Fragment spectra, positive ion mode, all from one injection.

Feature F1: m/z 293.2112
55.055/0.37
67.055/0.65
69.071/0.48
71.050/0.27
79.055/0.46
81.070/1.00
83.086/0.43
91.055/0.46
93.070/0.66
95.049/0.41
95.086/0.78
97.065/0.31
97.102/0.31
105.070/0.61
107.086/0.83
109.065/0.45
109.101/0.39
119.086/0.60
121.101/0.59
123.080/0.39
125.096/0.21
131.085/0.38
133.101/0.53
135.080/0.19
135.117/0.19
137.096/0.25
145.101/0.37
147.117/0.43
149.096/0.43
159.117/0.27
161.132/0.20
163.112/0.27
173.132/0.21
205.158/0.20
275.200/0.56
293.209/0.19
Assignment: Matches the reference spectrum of FA 18:3;O2: C18H30O4, ion [M+H-H2O]+. Only the carbons, unsaturation and extra oxygens of the chain are known. RT 4.8 min.

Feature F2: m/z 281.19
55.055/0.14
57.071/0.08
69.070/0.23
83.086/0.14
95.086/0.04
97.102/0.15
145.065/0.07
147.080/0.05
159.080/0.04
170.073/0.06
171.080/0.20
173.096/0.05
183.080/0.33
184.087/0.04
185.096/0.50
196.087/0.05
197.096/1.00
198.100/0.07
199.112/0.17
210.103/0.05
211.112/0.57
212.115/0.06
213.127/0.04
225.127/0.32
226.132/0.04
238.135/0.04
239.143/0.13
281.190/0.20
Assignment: Not annotated. RT 4.8 min.

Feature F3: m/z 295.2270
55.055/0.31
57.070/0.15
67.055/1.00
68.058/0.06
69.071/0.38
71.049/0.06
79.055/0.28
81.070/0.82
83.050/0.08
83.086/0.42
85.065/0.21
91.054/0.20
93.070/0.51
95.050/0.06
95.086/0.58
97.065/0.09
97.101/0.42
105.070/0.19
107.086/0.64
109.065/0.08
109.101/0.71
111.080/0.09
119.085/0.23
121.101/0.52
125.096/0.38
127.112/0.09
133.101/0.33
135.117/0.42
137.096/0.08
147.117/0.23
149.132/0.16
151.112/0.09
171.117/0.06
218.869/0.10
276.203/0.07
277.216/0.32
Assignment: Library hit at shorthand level: FA 18:3;O | C18H30O3 | [M+H]+. Only the carbons, unsaturation and extra oxygens of the chain are known. RT 4.7 min.

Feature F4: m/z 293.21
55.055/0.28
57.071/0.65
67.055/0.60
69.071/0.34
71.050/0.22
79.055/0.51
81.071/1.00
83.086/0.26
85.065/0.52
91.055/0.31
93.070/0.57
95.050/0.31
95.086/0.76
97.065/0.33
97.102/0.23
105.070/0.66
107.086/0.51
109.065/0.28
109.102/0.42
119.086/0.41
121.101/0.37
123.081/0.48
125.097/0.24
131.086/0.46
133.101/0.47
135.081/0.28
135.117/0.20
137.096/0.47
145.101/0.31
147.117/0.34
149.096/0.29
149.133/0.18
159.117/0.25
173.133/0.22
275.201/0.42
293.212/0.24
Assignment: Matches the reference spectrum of FA 18:3;O2: C18H30O4, ion [M+H-H2O]+. RT 4.9 min.

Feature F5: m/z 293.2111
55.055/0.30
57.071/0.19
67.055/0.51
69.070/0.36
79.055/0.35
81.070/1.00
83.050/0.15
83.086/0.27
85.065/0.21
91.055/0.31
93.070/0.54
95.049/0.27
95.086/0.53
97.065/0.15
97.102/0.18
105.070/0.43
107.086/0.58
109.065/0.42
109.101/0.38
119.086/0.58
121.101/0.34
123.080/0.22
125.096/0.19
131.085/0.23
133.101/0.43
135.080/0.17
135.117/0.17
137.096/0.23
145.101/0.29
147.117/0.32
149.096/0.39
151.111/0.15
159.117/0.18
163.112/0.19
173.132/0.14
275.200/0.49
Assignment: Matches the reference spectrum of FA 18:3;O2: C18H30O4, ion [M+H-H2O]+. RT 4.7 min.

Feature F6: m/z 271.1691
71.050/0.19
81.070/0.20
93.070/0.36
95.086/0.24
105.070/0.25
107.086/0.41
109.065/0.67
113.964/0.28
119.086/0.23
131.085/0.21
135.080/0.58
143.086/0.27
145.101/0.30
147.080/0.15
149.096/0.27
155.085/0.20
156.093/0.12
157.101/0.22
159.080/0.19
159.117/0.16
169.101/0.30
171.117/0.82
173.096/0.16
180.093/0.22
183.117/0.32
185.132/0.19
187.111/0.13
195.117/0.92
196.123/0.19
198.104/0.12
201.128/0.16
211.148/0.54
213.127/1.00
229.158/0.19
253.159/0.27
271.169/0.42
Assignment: No annotation. RT 4.8 min.

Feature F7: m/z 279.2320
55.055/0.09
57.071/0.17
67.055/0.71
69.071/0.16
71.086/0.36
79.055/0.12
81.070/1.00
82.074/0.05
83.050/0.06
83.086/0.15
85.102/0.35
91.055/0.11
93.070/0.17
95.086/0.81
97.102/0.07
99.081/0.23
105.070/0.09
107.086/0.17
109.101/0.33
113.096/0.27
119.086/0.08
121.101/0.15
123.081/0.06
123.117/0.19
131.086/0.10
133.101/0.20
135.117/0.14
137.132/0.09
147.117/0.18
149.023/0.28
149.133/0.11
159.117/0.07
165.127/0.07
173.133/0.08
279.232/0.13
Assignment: C18H32O3, seen as [M+H-H2O]+: FA 18:2;O. Only the carbons, unsaturation and extra oxygens of the chain are known. RT 4.9 min.

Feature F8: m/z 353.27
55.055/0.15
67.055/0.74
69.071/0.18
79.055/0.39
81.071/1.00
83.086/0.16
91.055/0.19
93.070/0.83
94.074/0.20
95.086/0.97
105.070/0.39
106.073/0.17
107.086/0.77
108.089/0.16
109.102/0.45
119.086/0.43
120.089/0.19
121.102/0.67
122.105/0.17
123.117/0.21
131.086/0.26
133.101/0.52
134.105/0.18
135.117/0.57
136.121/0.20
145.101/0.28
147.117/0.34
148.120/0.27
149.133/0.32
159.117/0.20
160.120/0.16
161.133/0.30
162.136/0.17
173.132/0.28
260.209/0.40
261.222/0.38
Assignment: [M+H]+ of MG 18:3, C21H36O4; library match, given at the level the spectrum supports. RT 4.9 min.

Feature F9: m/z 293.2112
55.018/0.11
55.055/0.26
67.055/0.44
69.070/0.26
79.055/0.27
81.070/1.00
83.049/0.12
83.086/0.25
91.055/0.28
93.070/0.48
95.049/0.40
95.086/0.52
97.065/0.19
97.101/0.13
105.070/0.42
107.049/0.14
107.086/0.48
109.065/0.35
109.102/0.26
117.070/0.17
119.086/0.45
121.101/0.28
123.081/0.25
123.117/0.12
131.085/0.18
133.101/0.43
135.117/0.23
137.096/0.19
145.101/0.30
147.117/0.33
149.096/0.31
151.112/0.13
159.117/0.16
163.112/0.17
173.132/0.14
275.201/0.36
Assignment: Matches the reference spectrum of FA 18:3;O2: C18H30O4, ion [M+H-H2O]+. Only the carbons, unsaturation and extra oxygens of the chain are known. RT 4.7 min.

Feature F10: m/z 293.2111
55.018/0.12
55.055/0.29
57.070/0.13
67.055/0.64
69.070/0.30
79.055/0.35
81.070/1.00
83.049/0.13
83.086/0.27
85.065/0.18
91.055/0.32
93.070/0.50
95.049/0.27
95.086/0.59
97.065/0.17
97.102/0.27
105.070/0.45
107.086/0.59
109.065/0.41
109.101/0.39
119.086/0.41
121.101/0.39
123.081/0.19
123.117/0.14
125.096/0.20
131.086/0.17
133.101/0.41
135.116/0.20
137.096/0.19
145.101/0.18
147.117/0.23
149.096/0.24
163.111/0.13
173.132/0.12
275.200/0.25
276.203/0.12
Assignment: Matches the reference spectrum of FA 18:3;O2: C18H30O4, ion [M+H-H2O]+. Only the carbons, unsaturation and extra oxygens of the chain are known. RT 4.7 min.

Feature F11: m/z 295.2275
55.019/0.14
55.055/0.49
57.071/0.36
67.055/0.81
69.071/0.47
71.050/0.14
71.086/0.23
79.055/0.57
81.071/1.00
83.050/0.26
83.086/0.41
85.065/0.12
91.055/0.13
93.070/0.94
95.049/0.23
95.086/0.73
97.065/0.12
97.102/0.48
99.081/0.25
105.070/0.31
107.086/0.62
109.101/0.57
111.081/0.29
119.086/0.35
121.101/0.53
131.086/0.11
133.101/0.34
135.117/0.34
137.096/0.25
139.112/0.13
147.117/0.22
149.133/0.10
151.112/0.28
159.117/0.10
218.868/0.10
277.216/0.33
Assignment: [M+H]+ of FA 18:3;O, C18H30O3; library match, given at the level the spectrum supports. RT 4.9 min.

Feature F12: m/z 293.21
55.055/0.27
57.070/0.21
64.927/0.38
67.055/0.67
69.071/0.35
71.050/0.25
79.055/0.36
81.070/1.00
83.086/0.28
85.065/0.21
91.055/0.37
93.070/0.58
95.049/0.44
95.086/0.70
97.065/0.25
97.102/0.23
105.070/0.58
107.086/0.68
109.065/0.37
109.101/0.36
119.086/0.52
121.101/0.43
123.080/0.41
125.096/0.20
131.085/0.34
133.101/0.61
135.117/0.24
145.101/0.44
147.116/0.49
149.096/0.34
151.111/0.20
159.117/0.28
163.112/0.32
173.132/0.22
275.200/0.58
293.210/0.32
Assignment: FA 18:3;O2, C18H30O4, [M+H-H2O]+ (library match). RT 4.9 min.

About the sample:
Organism: Euphorbiaceae
Instrument: Q-Exactive Plus
Study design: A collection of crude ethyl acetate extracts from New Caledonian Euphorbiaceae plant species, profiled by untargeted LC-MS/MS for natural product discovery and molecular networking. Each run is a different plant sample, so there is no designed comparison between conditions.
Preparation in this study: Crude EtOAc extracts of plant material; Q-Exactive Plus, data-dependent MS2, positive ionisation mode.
Sample metadata: setting: New Caledonia; method: Q-Exactive Plus, ddMS2, positive mode; material: plant crude extract; extract: ethyl acetate
Data set: New Caledonian Euphorbiaceae part1
